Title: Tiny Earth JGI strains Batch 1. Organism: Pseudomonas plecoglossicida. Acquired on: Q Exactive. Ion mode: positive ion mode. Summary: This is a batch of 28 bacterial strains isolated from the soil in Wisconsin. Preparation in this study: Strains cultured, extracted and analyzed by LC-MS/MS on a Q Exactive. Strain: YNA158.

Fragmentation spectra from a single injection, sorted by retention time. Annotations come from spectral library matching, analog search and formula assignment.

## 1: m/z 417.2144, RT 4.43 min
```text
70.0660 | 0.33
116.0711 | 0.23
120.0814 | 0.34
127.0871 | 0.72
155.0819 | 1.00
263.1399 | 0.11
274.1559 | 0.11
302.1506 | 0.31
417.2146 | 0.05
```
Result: Likely formula C21H28N4O5 ([M+H]+, ion C21H29N4O5+). Class: Polypeptides. (p = 1.00).
Candidates for C21H28N4O5 [M+H]+, with the chance of each: 21% NCC(=O)N1CCCC1C(=O)NC(Cc1ccccc1)C(=O)N1CCCC1C(=O)O (in silico) | 79% other
Fragment ions: 70.0660 C4H8N+ | 116.0711 C5H10NO2+ | 120.0814 C8H10N+ | 127.0871 C6H11N2O+ | 155.0819 C7H11N2O2+ | 263.1399 C14H19N2O3+ | 274.1559 C15H20N3O2+ | 302.1506 C16H20N3O3+ | 417.2146 C21H29N4O5+ (precursor)

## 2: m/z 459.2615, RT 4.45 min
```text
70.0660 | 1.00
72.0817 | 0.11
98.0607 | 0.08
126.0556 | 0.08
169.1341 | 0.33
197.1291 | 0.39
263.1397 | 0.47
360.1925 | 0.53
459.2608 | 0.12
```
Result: Likely formula C24H34N4O5 ([M+H]+, ion C24H35N4O5+). (p = 0.99).
Candidates for C24H34N4O5 [M+H]+, with the chance of each: 22% CC(C)C(N)C(=O)N1CCCC1C(=O)N1CCCC1C(=O)NC(Cc1ccccc1)C(=O)O (in silico) | 78% other
Fragment ions: 70.0660 C4H8N+ | 72.0817 C4H10N+ | 98.0607 C5H8NO+ | 126.0556 C6H8NO2+ | 169.1341 C9H17N2O+ | 197.1291 C10H17N2O2+ | 263.1397 C14H19N2O3+ | 360.1925 C19H26N3O4+ (C5H9NO lost) | 459.2608 C24H35N4O5+ (precursor)

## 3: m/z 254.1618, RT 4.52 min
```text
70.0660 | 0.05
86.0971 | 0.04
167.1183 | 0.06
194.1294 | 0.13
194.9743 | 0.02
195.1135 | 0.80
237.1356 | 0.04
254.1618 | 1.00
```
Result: Composition C11H20N5O2+; not identified further. (p = 1.00).
Fragment ions: 70.0660 C4H8N+ | 86.0971 C5H12N+ | 167.1183 C9H15N2O+ (C2H5N3O lost) | 194.1294 C10H16N3O+ (CH4N2O lost) | 195.1135 C10H15N2O2+ (CH5N3 lost) | 237.1356 C11H17N4O2+ (NH3 lost) | 254.1618 C11H20N5O2+ (precursor)

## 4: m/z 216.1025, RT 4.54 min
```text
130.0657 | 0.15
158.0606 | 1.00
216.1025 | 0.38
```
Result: Likely formula C13H13NO2 ([M+H]+, ion C13H14NO2+). (p = 0.98).
Fragment ions: 130.0657 C9H8N+ (C4H6O2 lost) | 158.0606 C10H8NO+ (C3H6O lost) | 216.1025 C13H14NO2+ (precursor)

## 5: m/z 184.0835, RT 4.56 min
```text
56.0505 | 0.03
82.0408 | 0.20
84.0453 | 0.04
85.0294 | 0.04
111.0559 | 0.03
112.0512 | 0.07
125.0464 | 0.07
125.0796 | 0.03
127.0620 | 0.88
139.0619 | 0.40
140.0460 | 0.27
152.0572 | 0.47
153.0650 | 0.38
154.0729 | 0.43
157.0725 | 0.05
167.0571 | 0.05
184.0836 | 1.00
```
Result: Likely formula C6H9N5O2 ([M+H]+, ion C6H10N5O2+). (p = 0.75).
Fragment ions: 82.0408 C3H4N3+ | 112.0512 C4H6N3O+ (C2H4N2O lost) | 125.0464 C4H5N4O+ (C2H5NO lost) | 127.0620 C4H7N4O+ (C2H3NO lost) | 139.0619 C5H7N4O+ (CH3NO lost) | 140.0460 C5H6N3O2+ (CH4N2 lost) | 152.0572 C5H6N5O+ (CH4O lost) | 153.0650 C5H7N5O+• | 154.0729 C5H8N5O+ (CH2O lost) | 157.0725 C5H9N4O2+ (HCN lost) | 167.0571 C6H7N4O2+ (NH3 lost) | 184.0836 C6H10N5O2+ (precursor)

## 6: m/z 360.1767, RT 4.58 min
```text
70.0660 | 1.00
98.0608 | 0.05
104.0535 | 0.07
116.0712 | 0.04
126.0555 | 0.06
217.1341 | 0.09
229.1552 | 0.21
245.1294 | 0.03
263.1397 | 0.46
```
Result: No confident match or formula.

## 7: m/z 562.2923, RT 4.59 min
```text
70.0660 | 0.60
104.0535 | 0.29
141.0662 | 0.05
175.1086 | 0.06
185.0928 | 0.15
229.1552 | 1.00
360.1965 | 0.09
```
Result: Likely formula C24H43N5O8S ([M+H]+, ion C24H44N5O8S+). (p = 0.96).
Candidates for C24H43N5O8S [M+H]+, with the chance of each: 7% CSCCC(NC(=O)C(NC(=O)C(N)C(C)O)C(C)O)C(=O)N1CCCC1C(=O)NC(CC(C)C)C(=O)O (in silico) | 5% CCC(C)C(NC(=O)C1CCCN1C(=O)C(CCSC)NC(=O)C(NC(=O)C(N)C(C)O)C(C)O)C(=O)O (in silico) | 88% other
Fragment ions: 70.0660 C4H8N+ | 104.0535 C4H10NS+ | 141.0662 C6H9N2O2+ | 175.1086 C7H15N2O3+ | 185.0928 C8H13N2O3+ | 229.1552 C11H21N2O3+ | 360.1965 C16H30N3O4S+

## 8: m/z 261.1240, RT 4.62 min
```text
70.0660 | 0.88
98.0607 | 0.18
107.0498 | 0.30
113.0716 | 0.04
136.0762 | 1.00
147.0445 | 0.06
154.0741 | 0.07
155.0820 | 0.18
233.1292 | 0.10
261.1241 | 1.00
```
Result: [M+H]+, C14H16N2O3, O=C1C(Cc2ccc(O)cc2)N=C(O)C2CCCN12, cyclo(tyrosyl-prolyl) [level 2] A positional isomer or stereoisomer could give the same spectrum.
Fragment ions: 70.0660 C4H8N+ pyrrolinium (proline/pyrrolidine immonium) | 98.0607 C5H8NO+ | 107.0498 C7H7O+ hydroxybenzyl | 113.0716 C5H9N2O+ | 136.0762 C8H10NO+ tyrosine immonium | 147.0445 C9H7O2+ | 155.0820 C7H11N2O2+ | 233.1292 C13H17N2O2+ (CO lost) | 261.1241 C14H17N2O3+ (precursor)

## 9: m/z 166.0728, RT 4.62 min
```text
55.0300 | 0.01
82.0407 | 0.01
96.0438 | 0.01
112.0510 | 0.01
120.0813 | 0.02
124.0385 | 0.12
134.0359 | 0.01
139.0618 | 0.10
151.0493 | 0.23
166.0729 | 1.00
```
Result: Composition C6H8N5O+; not identified further. (p = 0.99).
Fragment ions: 82.0407 C3H4N3+ (C3H4N2O lost) | 124.0385 C4H4N4O+• | 139.0618 C5H7N4O+ (HCN lost) | 151.0493 C5H5N5O+• | 166.0729 C6H8N5O+ (precursor)

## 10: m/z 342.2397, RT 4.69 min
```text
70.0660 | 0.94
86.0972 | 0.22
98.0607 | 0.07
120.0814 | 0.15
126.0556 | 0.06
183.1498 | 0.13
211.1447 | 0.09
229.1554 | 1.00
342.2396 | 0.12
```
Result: Neutral formula C17H31N3O4 ([M+H]+); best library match diprotin A, SMILES CCC(C)C(N)C(=O)N1CCCC1C(=O)NC(C(=O)O)C(C)CC. Regioisomers cannot be ruled out by MS2.
Fragment ions: 70.0660 C4H8N+ | 86.0972 C5H12N+ | 98.0607 C5H8NO+ | 126.0556 C6H8NO2+ | 183.1498 C10H19N2O+ | 211.1447 C11H19N2O2+ | 229.1554 C11H21N2O3+ | 342.2396 C17H32N3O4+ (precursor)

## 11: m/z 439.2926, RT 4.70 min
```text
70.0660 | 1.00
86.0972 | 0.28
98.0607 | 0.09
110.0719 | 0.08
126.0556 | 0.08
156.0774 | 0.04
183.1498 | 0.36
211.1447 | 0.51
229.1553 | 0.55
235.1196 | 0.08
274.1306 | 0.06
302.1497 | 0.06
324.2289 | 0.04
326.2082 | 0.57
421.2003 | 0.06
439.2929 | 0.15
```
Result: Likely formula C22H38N4O5 ([M+H]+, ion C22H39N4O5+). (p = 0.99).
Candidates for C22H38N4O5 [M+H]+, with the chance of each: 4% CC(C)CC(N)C(=O)N1CCCC1C(=O)N1CCCC1C(=O)NC(CC(C)C)C(=O)O | 4% CCC(C)C(NC(=O)C1CCCN1C(=O)C1CCCN1C(=O)C(N)CC(C)C)C(=O)O (in silico) | 3% CCC(C)C(N)C(=O)N1CCCC1C(=O)N1CCCC1C(=O)NC(C(=O)O)C(C)CC (in silico) | 3% CCC(C)C(N)C(=O)N1CCCC1C(=O)N1CCCC1C(=O)NC(CC(C)C)C(=O)O (in silico) | 86% other
Fragment ions: 70.0660 C4H8N+ | 86.0972 C5H12N+ | 98.0607 C5H8NO+ | 110.0719 C5H8N3+ | 126.0556 C6H8NO2+ | 156.0774 C6H10N3O2+ | 183.1498 C10H19N2O+ | 211.1447 C11H19N2O2+ | 229.1553 C11H21N2O3+ | 235.1196 C11H15N4O2+ | 324.2289 C17H30N3O3+ | 326.2082 C16H28N3O4+ | 439.2929 C22H39N4O5+ (precursor)

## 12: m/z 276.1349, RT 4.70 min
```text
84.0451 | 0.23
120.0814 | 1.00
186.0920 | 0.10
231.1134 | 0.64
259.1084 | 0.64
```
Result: Composition C14H18N3O3+; not identified further. (p = 1.00).
Candidates for C14H17N3O3 [M+H]+, with the chance of each: 30% Cyclo(S-Phe-S-Gln), NC(=O)CCC1NC(=O)C(Cc2ccccc2)NC1=O | 70% other
Fragment ions: 84.0451 C4H6NO+ | 120.0814 C8H10N+ | 186.0920 C12H12NO+ (C2H6N2O2 lost) | 231.1134 C13H15N2O2+ (CH3NO lost) | 259.1084 C14H15N2O3+ (NH3 lost)
